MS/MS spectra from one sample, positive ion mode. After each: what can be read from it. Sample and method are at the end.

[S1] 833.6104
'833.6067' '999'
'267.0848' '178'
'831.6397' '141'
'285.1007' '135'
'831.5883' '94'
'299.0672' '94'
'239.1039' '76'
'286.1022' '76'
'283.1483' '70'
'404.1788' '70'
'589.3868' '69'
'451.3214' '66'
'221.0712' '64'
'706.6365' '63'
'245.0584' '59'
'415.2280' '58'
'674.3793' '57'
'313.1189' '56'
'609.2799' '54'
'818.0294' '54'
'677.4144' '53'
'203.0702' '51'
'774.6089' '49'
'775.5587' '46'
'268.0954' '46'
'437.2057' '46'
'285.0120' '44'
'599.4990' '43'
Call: Unknown. Observed at 709 s.

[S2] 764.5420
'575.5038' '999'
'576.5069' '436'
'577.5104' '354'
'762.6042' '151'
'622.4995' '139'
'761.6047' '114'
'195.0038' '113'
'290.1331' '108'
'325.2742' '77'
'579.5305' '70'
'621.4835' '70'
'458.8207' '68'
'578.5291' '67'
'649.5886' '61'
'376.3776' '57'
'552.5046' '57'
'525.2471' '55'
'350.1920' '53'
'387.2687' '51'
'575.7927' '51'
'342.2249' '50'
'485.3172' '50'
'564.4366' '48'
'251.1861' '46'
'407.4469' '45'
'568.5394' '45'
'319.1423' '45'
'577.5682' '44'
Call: Lipid: PG 34:2 (C40H75O10P, [M+NH4]+). Observed at 662 s.
Peaks:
- m/z 251.1861 C12H27O5+
- m/z 325.2742 C20H37O3+
- m/z 387.2687 C28H35O+
- m/z 564.4366 C30H63NO6P+
- m/z 575.5038 C37H67O4+ loss of C3H12NO6P
- m/z 578.5291 C33H73NO4P+ loss of C7H6O6
- m/z 621.4835 C34H70O7P+ loss of C6H9NO3

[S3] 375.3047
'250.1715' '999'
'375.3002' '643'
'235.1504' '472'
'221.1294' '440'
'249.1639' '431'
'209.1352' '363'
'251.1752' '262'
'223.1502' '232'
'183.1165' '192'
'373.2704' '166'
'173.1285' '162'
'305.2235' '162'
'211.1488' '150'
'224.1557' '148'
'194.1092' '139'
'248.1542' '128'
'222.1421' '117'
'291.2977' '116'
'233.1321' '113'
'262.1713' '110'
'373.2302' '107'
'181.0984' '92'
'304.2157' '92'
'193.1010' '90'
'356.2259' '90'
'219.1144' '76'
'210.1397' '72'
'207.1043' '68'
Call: Not annotated. Observed at 524 s.

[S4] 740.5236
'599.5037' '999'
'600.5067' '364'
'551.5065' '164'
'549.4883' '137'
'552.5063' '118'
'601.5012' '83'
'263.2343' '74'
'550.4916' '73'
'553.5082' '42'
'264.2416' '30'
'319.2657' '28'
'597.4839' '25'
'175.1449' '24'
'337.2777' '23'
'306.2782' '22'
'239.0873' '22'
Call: Lipid: PE 36:4 (C41H74NO8P, [M+H]+). Only the total of carbons and double bonds is known. Observed at 615 s.
Peaks:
- m/z 549.4883 C35H65O4+ loss of C6H10NO4P
- m/z 551.5065 C38H65NO+•
- m/z 599.5037 C39H67O4+ loss of C2H8NO4P

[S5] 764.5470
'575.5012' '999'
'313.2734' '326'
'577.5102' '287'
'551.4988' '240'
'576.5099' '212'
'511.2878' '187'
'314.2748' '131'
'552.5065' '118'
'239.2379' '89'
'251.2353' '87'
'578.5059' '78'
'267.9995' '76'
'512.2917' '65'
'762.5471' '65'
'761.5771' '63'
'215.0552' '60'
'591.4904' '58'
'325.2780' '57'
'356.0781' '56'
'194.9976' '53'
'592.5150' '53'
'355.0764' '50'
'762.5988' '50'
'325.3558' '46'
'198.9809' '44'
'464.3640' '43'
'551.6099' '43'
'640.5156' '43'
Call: Precursor ion composition C40H79NO10P+; no structure assigned. Observed at 648 s.
Peaks:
- m/z 215.0552 C9H11O6+
- m/z 239.2379 C16H31O+
- m/z 313.2734 C19H37O3+
- m/z 551.6099 C38H79O+
- m/z 575.5012 C37H67O4+ loss of C3H12NO6P
- m/z 576.5099 C33H71NO4P+ loss of C7H8O6
- m/z 591.4904 C37H68O3P+ loss of C3H11NO7
- m/z 592.5150 C33H70NO7+ loss of C7H9O3P
- m/z 640.5156 C37H70NO7+ loss of C3H9O3P

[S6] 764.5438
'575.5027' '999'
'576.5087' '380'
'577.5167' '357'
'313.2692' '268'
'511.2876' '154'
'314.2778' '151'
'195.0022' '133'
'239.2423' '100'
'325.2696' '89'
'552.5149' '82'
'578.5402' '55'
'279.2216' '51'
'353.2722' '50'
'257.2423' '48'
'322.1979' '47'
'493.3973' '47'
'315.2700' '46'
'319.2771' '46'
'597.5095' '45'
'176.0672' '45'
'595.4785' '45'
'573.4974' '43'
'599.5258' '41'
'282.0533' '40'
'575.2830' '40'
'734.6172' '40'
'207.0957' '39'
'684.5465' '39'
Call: Ion formula C40H79NO10P+; adduct and structure open. Likely class: Glycerophospholipids. Confidence 0.94. Observed at 652 s.
Peaks:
- m/z 282.0533 C12H13NO5P+
- m/z 552.5149 C38H66NO+
- m/z 573.4974 C34H70O4P+ loss of C6H9NO6
- m/z 575.5027 C37H67O4+ loss of C3H12NO6P
- m/z 577.5167 C37H69O4+ loss of C3H10NO6P
- m/z 597.5095 C36H69O6+ loss of C4H10NO4P
- m/z 599.5258 C36H71O6+ loss of C4H8NO4P

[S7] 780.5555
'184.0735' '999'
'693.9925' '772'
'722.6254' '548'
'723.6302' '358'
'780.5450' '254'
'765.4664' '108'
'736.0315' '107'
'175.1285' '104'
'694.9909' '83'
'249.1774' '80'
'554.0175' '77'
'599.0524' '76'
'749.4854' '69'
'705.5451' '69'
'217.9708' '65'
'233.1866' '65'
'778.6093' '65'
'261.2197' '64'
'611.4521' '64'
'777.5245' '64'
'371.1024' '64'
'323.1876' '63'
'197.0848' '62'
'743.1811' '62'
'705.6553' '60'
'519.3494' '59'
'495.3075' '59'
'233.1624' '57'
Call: Fragments are those of a phosphatidylcholine. Mass fits PC 36:5, C44H78NO8P, as [M+H]+. Observed at 596 s.
Peaks:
- m/z 184.0735 C5H15NO4P+
- m/z 371.1024 C20H20O5P+
- m/z 495.3075 C24H48O8P+
- m/z 780.5450 C44H79NO8P+ precursor

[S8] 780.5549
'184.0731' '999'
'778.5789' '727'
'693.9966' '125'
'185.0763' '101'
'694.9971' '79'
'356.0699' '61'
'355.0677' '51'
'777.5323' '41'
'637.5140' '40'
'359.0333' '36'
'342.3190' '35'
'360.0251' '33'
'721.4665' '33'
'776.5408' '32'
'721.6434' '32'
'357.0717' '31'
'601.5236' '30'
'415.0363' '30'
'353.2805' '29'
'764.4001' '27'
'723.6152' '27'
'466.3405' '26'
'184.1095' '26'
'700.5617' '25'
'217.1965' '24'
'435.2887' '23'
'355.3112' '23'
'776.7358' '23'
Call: Lipid: PC 36:5 (C44H78NO8P, [M+H]+). Sum composition; the individual chains are not resolved. Observed at 614 s.
Peaks:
- m/z 184.0731 C5H15NO4P+
- m/z 637.5140 C35H74O7P+ loss of C9H5NO

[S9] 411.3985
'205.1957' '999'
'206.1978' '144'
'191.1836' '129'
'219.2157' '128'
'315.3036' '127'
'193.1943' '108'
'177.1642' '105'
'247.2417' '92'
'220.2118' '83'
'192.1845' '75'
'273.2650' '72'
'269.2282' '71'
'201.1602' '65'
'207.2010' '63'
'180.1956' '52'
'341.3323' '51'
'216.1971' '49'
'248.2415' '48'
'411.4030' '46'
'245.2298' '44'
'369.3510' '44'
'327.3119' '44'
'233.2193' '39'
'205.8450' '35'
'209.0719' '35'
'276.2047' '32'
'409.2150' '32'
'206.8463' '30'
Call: Ion formula C30H51+; adduct and structure open. Confidence 0.92. Observed at 656 s.
Peaks:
- m/z 177.1642 C13H21+
- m/z 193.1943 C14H25+
- m/z 205.1957 C15H25+
- m/z 247.2417 C18H31+ loss of C12H20
- m/z 315.3036 C23H39+ loss of C7H12
- m/z 369.3510 C27H45+ loss of C3H6
- m/z 411.4030 C30H51+ precursor

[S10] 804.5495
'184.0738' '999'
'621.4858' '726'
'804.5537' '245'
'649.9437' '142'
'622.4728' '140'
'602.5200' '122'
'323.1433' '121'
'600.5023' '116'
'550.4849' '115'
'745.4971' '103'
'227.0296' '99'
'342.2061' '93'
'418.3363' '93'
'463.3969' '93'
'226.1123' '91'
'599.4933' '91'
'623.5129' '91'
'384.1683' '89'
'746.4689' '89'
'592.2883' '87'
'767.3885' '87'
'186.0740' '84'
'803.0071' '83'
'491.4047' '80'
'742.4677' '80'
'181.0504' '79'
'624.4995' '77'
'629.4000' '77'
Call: PC 38:7, C46H78NO8P, [M+H]+; phosphatidylcholine by its class-specific fragments. Only the total of carbons and double bonds is known. Observed at 530 s.
Peaks:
- m/z 184.0738 C5H15NO4P+
- m/z 323.1433 C24H19O+
- m/z 342.2061 C21H28NO3+
- m/z 550.4849 C34H64NO4+
- m/z 623.5129 C38H72O4P+ loss of C8H7NO4
- m/z 624.4995 C40H66NO4+ loss of C6H13O4P
- m/z 804.5537 C46H79NO8P+ precursor

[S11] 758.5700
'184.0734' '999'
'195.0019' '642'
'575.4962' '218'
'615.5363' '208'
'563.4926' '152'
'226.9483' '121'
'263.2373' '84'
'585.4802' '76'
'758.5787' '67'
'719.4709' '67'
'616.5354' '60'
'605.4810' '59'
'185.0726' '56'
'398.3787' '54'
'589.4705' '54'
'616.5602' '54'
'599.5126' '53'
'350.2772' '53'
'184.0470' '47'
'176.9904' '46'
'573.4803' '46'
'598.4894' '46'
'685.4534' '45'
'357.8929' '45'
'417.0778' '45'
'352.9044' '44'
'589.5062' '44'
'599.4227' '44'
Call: PC 34:2, C42H80NO8P, [M+H]+; phosphatidylcholine by its class-specific fragments. Observed at 727 s.
Peaks:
- m/z 184.0734 C5H15NO4P+
- m/z 263.2373 C18H31O+
- m/z 398.3787 C28H48N+
- m/z 615.5363 C40H71O4+ loss of C2H10NO4P

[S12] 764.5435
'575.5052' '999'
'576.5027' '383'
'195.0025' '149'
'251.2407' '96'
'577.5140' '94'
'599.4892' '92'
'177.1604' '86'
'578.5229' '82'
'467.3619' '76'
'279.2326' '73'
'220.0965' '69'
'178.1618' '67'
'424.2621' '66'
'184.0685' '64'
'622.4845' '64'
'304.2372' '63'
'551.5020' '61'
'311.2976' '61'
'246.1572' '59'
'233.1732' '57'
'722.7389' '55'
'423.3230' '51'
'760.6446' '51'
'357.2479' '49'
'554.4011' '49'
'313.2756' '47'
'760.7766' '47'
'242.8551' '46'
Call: Lipid: PG 34:2 (C40H75O10P, [M+NH4]+). Observed at 663 s.
Peaks:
- m/z 220.0965 C12H14NO3+
- m/z 279.2326 C18H31O2+
- m/z 423.3230 C22H48O5P+
- m/z 551.5020 C35H67O4+
- m/z 575.5052 C37H67O4+ loss of C3H12NO6P
- m/z 599.4892 C35H67O7+ loss of C5H12NO3P

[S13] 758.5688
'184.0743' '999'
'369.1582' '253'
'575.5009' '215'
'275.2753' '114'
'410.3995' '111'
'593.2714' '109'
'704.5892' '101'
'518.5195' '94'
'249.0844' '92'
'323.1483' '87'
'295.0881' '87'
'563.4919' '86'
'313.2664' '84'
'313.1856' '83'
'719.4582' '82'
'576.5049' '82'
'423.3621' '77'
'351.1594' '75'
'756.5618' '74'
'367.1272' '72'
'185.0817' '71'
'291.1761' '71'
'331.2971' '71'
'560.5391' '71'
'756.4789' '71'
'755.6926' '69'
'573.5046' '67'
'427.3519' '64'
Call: Level 3: PC 34:2 | C42H80NO8P | [M+H]+. Sum composition; the individual chains are not resolved. Observed at 638 s.
Peaks:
- m/z 410.3995 C26H52NO2+
- m/z 560.5391 C37H70NO2+ loss of C5H11O6P
- m/z 573.5046 C41H65O+ loss of CH16NO7P
- m/z 575.5009 C37H67O4+ loss of C5H14NO4P

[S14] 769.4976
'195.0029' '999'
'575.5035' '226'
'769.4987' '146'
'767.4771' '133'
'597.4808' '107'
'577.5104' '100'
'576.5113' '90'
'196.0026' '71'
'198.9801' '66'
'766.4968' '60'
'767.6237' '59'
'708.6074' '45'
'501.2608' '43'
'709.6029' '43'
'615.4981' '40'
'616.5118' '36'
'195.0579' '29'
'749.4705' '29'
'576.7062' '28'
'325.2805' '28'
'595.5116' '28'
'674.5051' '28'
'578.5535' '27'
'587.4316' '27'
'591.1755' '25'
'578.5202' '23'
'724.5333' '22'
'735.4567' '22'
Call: Likely formula C40H75O10P ([M+Na]+, ion C40H75NaO10P+). Confidence 0.94. Observed at 720 s.
Peaks:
- m/z 195.0029 C3H9NaO6P+
- m/z 575.5035 C37H67O4+ loss of C3H8NaO6P
- m/z 769.4987 C40H75NaO10P+ precursor

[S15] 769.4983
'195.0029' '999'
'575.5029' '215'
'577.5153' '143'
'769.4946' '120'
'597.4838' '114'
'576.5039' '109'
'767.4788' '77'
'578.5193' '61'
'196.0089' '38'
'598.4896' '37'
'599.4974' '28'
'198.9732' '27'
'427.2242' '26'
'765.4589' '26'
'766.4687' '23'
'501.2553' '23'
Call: Likely formula C40H75O10P ([M+Na]+, ion C40H75NaO10P+). Confidence 0.98. Observed at 725 s.
Peaks:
- m/z 195.0029 C3H9NaO6P+
- m/z 577.5153 C35H70NaO4+ loss of C5H5O6P
- m/z 769.4946 C40H75NaO10P+ precursor

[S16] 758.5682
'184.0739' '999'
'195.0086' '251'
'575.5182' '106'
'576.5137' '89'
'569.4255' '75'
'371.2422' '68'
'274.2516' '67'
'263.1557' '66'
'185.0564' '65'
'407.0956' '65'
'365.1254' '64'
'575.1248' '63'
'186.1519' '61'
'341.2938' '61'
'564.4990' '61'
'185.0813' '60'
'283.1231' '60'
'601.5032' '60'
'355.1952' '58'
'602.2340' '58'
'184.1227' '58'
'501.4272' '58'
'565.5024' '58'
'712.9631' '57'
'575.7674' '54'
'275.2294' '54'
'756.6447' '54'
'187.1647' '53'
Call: phosphatidylcholine; PC 34:2; C42H80NO8P; [M+H]+. Sum composition; the individual chains are not resolved. Observed at 564 s.
Peaks:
- m/z 184.0739 C5H15NO4P+
- m/z 185.0564 C5H14O5P+
- m/z 185.0813 C9H13O4+
- m/z 195.0086 C8H6NO3P+•
- m/z 274.2516 C19H32N+
- m/z 564.4990 C35H66NO4+ loss of C7H15O4P

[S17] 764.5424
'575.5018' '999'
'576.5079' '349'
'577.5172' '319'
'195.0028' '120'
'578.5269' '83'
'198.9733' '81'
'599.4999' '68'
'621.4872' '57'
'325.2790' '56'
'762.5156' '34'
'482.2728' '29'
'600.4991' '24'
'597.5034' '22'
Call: phosphatidylglycerol (or its isomer BMP); PG 34:2; C40H75O10P; [M+NH4]+. Observed at 726 s.
Peaks:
- m/z 575.5018 C37H67O4+ loss of C3H12NO6P
- m/z 577.5172 C37H69O4+ loss of C3H10NO6P
- m/z 578.5269 C33H73NO4P+ loss of C7H6O6
- m/z 599.4999 C39H67O4+ loss of CH12NO6P

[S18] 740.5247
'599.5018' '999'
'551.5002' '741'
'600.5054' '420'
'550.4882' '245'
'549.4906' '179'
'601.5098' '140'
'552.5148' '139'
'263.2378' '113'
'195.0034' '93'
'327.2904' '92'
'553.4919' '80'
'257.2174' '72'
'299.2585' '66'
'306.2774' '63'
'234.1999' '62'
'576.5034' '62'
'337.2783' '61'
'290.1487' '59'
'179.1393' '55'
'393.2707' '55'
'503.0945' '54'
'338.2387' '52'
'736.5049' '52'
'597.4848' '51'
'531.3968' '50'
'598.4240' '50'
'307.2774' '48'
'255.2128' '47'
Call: Lipid: PE 36:4 (C41H74NO8P, [M+H]+). Observed at 609 s.
Peaks:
- m/z 263.2378 C18H31O+
- m/z 299.2585 C18H35O3+
- m/z 306.2774 C20H36NO+
- m/z 327.2904 C20H39O3+
- m/z 531.3968 C33H56O3P+
- m/z 549.4906 C38H63NO+•
- m/z 551.5002 C35H67O4+ loss of C6H8NO4P
- m/z 552.5148 C38H66NO+ loss of C3H9O7P
- m/z 598.4240 C33H61NO6P+ loss of C8H14O2
- m/z 599.5018 C39H67O4+ loss of C2H8NO4P

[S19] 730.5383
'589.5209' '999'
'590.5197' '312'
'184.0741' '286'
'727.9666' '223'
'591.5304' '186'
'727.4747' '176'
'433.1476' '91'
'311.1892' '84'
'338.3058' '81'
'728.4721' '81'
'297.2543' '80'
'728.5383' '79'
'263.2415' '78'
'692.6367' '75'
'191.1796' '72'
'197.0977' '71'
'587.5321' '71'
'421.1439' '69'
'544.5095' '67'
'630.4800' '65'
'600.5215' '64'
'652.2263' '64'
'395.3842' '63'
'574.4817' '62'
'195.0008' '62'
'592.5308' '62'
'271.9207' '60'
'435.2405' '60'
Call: Ion formula C40H77NO8P+; adduct and structure open. Confidence 0.99. Observed at 577 s.
Peaks:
- m/z 184.0741 C5H15NO4P+
- m/z 191.1796 C14H23+
- m/z 338.3058 C21H40NO2+
- m/z 544.5095 C36H66NO2+ loss of C4H11O6P
- m/z 574.4817 C36H64NO4+ loss of C4H13O4P
- m/z 589.5209 C38H69O4+ loss of C2H8NO4P

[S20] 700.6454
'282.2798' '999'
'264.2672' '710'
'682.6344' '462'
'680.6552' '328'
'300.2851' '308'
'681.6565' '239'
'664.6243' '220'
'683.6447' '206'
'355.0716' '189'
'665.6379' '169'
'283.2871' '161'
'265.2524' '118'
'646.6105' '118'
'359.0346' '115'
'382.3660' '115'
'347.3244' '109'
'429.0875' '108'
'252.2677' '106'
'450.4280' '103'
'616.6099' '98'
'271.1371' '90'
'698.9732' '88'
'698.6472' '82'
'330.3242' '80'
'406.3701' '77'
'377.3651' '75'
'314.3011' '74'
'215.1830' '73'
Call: Ion formula C42H86NO6+; adduct and structure open. Confidence 0.99. Observed at 613 s.
Peaks:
- m/z 252.2677 C17H34N+
- m/z 264.2672 C18H34N+
- m/z 265.2524 C18H33O+
- m/z 282.2798 C18H36NO+
- m/z 382.3660 C24H48NO2+
- m/z 646.6105 C42H80NO3+ loss of 3 H2O
- m/z 664.6243 C42H82NO4+ loss of 2 H2O
- m/z 682.6344 C42H84NO5+ loss of H2O

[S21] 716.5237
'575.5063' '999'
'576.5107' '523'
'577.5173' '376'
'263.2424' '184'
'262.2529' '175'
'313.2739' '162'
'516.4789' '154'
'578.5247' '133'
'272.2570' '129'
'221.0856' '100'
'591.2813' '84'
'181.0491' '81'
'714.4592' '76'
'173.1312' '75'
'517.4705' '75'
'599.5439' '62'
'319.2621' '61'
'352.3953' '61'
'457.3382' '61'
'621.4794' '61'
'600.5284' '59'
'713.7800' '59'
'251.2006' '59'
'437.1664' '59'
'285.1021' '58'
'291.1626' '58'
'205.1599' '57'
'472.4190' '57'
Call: phosphatidylethanolamine; PE 34:2; C39H74NO8P; [M+H]+. Sum composition; the individual chains are not resolved. Observed at 575 s.
Peaks:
- m/z 181.0491 C9H9O4+
- m/z 251.2006 C16H27O2+
- m/z 262.2529 C18H32N+
- m/z 272.2570 C16H34NO2+
- m/z 313.2739 C19H37O3+
- m/z 319.2621 C21H35O2+
- m/z 516.4789 C34H62NO2+
- m/z 576.5107 C33H71NO4P+ loss of C6H4O4
- m/z 577.5173 C37H69O4+ loss of C2H6NO4P

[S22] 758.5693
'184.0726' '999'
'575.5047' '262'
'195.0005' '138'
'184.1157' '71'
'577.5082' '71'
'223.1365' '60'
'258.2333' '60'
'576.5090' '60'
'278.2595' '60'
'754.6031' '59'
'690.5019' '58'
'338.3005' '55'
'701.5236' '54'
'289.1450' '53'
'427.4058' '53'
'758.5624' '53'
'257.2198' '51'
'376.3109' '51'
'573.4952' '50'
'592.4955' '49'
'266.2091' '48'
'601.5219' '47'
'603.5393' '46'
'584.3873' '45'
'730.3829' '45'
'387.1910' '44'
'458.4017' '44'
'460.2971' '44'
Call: [M+H]+ of PC 34:2, C42H80NO8P (rule-based lipid annotation). Sum composition; the individual chains are not resolved. Observed at 563 s.
Peaks:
- m/z 184.0726 C5H15NO4P+
- m/z 387.1910 C19H32O6P+
- m/z 575.5047 C37H67O4+ loss of C5H14NO4P
- m/z 592.4955 C36H66NO5+ loss of C6H15O3P
- m/z 758.5624 C42H81NO8P+ precursor

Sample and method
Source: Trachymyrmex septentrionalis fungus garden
Acquired on: maXis
Study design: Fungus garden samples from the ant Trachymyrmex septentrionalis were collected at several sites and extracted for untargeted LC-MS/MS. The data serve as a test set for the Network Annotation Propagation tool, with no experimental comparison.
Extract: dichloromethane/methanol
Method: C18 reversed phase, ESI, maXis Q-TOF
Material: fungus garden
Study: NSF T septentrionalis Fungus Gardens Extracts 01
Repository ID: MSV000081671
